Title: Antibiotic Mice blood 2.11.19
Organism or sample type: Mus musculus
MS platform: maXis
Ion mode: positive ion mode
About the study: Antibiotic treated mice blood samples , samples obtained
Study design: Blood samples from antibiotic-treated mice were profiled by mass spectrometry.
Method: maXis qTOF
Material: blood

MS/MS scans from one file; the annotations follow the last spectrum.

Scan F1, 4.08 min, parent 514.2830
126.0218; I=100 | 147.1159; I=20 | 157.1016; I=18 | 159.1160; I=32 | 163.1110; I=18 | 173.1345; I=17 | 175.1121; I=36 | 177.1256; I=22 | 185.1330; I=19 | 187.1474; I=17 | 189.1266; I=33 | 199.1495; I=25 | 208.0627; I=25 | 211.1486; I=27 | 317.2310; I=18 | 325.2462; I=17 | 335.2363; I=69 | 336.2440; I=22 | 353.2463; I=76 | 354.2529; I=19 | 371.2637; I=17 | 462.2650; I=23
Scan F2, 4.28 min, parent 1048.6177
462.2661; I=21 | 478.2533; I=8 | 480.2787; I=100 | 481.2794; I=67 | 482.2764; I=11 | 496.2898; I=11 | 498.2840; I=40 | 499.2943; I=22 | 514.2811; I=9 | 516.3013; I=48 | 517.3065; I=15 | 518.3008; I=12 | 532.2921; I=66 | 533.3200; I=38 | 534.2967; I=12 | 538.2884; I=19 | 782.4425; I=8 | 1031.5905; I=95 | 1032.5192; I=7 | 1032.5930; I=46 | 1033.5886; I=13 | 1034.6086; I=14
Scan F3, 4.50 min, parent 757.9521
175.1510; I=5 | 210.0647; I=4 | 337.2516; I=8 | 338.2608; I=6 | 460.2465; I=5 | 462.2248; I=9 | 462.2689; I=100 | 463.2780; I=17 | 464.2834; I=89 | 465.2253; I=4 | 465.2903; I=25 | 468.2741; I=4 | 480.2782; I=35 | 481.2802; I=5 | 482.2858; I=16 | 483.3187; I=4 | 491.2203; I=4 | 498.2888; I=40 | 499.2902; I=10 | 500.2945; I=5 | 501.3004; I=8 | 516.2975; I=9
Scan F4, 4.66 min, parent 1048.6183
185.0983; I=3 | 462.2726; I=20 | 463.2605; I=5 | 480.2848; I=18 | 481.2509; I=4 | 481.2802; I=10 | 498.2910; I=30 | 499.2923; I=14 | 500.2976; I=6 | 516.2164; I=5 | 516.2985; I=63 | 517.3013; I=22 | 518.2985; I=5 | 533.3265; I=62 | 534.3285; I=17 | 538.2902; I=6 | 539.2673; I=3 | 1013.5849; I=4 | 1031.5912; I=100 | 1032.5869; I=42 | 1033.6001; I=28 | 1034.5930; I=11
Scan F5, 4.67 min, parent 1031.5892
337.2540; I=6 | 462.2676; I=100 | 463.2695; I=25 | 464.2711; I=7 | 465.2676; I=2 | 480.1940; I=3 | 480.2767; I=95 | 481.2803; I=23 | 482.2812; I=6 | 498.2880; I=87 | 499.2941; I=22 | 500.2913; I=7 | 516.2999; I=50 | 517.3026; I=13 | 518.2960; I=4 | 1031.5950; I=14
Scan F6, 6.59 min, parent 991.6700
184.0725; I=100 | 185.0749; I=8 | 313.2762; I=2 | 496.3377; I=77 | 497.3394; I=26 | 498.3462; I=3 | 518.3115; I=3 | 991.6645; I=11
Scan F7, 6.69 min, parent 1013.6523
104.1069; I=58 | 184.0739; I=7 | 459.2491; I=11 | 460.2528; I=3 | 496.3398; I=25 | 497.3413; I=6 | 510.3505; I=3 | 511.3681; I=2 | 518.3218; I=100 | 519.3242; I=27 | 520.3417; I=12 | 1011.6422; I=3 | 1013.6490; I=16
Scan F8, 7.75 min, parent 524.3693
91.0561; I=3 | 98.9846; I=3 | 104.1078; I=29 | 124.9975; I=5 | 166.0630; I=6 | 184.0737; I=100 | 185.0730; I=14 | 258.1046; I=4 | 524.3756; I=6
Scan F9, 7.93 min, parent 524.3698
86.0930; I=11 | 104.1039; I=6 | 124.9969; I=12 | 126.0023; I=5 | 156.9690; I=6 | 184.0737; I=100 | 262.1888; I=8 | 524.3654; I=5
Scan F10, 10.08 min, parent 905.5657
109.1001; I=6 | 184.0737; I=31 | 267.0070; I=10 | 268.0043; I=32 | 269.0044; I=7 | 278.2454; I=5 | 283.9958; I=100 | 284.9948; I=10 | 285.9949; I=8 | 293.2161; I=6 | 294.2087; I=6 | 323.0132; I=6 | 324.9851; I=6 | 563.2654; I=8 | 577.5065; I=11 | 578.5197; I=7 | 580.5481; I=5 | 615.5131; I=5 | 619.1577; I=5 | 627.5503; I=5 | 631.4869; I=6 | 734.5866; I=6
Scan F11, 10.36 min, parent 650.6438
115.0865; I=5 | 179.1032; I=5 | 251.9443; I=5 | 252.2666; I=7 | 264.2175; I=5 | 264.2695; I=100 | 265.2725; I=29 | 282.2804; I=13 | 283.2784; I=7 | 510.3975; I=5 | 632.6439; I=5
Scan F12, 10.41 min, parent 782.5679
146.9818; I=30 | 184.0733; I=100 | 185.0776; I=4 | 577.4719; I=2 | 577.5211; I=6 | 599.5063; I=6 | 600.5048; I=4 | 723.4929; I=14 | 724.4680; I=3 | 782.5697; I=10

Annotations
F1 (514.2830): C26H44NO7S+; most likely C26H43NO7S as [M+H]+. No structure assigned. Class: Steroids and steroid derivatives.
Assigned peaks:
- 126.0218 C2H8NO3S+
- 147.1159 C11H15+
- 157.1016 C12H13+
- 159.1160 C12H15+
- 163.1110 C11H15O+
- 173.1345 C10H21S+
- 175.1121 C12H15O+
- 177.1256 C12H17O+
- 185.1330 C14H17+
- 187.1474 C14H19+
- 189.1266 C13H17O+
- 199.1495 C12H23S+
- 208.0627 C7H14NO4S+
- 211.1486 C16H19+
- 317.2310 C17H33O5+
- 335.2363 C24H31O+
- 336.2440 C24H32O+•
- 353.2463 C24H33O2+
- 354.2529 C24H34O2+•
Candidates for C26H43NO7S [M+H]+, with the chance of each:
- 12% CC(CCC(=O)NCCS(=O)(=O)O)C1CCC2C3C(=O)C(O)C4CC(O)CCC4(C)C3CCC12C (in silico)
- 5% 7-oxo-taurodeoxycholate, CC(CCC(=O)NCCS(=O)(=O)O)C1CCC2C3C(=O)CC4CC(O)CCC4(C)C3CC(O)C12C
- 83% other
F2 (1048.6177): The ion is C52H94N3O14S2+. Another ion of the same compound would help confirm this.
Assigned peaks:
- 1031.5905 C52H91N2O14S2+ (loss of NH3)
- 1033.5886 C51H91N3O14S2+•
F3 (757.9521): Unknown.
F4 (1048.6183): The ion is C52H94N3O14S2+. Another ion of the same compound would help confirm this.
Assigned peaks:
- 462.2726 C28H36N3O3+
- 1031.5912 C52H91N2O14S2+ (loss of NH3)
- 1032.5869 C51H90N3O14S2+ (loss of CH4)
F5 (1031.5892): The ion is C52H91N2O14S2+. Class: Steroids and steroid derivatives.
Assigned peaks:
- 337.2540 C21H37OS+
- 1031.5950 C52H91N2O14S2+ precursor
F6 (991.6700): The ion is C48H101N2O14P2+. Class: Glycerophospholipids.
F7 (1013.6523): The ion is C48H100N2NaO14P2+. Class: Glycerophospholipids.
Assigned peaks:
- 104.1069 C5H14NO+
F8 (524.3693): lysophosphatidylcholine; LPC 18:0; C26H54NO7P; [M+H]+.
Assigned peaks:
- 166.0630 C5H13NO3P+
F9 (524.3698): The ion is C26H55NO7P+.
F10 (905.5657): Not annotated.
F11 (650.6438): ceramide; Cer 18:1;O2/24:0; C42H83NO3; [M+H]+.
Assigned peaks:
- 252.2666 C17H34N+
- 264.2695 C18H34N+
F12 (782.5679): The ion is C42H82NNaO8P+. Class: Glycerophospholipids.
Assigned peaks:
- 146.9818 C2H5NaO4P+
- 723.4929 C39H73NaO8P+ (loss of C3H9N)
- 782.5697 C42H82NNaO8P+ precursor
